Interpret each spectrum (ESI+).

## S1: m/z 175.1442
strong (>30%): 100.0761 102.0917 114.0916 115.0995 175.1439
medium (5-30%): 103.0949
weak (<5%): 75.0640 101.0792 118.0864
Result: Composition C8H19N2O2+; not identified further. It comes off at 18 s.
Peak assignments: 100.0761 = C5H10NO+ (C3H9NO lost); 102.0917 = C5H12NO+ (C3H7NO lost); 114.0916 = C6H12NO+ (C2H7NO lost); 118.0864 = C5H12NO2+ (C3H7N lost); 175.1439 = C8H19N2O2+ precursor

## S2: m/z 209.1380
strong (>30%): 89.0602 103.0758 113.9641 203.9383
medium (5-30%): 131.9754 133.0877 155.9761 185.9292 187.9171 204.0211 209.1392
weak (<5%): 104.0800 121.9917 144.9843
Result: Likely formula C9H20O5 ([M+H]+, ion C9H21O5+). Class: Organooxygen compounds. It comes off at 10 s.
Possible structures for C9H20O5 [M+H]+ (probability): COCCOCCOCCOCCO 50%; something else 50%
Peak assignments: 89.0602 = C4H9O2+; 103.0758 = C5H11O2+; 209.1392 = C9H21O5+ precursor

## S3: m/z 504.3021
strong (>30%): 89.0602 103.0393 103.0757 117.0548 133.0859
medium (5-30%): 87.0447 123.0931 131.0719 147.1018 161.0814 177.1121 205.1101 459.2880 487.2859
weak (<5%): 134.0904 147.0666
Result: Likely formula C21H42O12 ([M+NH4]+, ion C21H46NO12+). Class: Carboxylic acids and derivatives. It comes off at 163 s.
Possible structures for C21H42O12 [M+NH4]+ (probability): O=C(O)CCOCCOCCOCCOCCOCCOCCOCCOCCOCCO 14%; COC(=O)COCCOCCOCCOCCOCCOCCOCCOCCOCCO 7%; something else 79%
Peak assignments: 87.0447 = C4H7O2+; 89.0602 = C4H9O2+; 103.0393 = C4H7O3+; 103.0757 = C5H11O2+; 117.0548 = C5H9O3+; 131.0719 = C6H11O3+; 147.0666 = C6H11O4+; 147.1018 = C7H15O3+; 161.0814 = C7H13O4+; 177.1121 = C8H17O4+

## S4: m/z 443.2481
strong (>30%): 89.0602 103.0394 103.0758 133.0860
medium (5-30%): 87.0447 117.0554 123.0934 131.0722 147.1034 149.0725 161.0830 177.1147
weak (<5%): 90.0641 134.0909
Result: Likely formula C19H38O11 ([M+H]+, ion C19H39O11+). Class: Carboxylic acids and derivatives. It comes off at 154 s.
Possible structures for C19H38O11 [M+H]+ (probability): O=C(O)CCOCCOCCOCCOCCOCCOCCOCCOCCO 18%; COC(=O)COCCOCCOCCOCCOCCOCCOCCOCCO 4%; something else 78%
Peak assignments: 87.0447 = C4H7O2+; 89.0602 = C4H9O2+; 103.0394 = C4H7O3+; 103.0758 = C5H11O2+; 117.0554 = C5H9O3+; 131.0722 = C6H11O3+; 147.1034 = C7H15O3+; 161.0830 = C7H13O4+

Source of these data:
Organism or sample type: Homo sapiens
Mass spectrometer: Q Exactive
Preparation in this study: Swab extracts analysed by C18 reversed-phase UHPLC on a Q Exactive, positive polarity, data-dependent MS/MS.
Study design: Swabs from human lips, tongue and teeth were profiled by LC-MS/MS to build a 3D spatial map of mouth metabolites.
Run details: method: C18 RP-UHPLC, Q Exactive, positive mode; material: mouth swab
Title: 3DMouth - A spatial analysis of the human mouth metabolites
Keywords: Human, Swab, Mouth, Teeth
MassIVE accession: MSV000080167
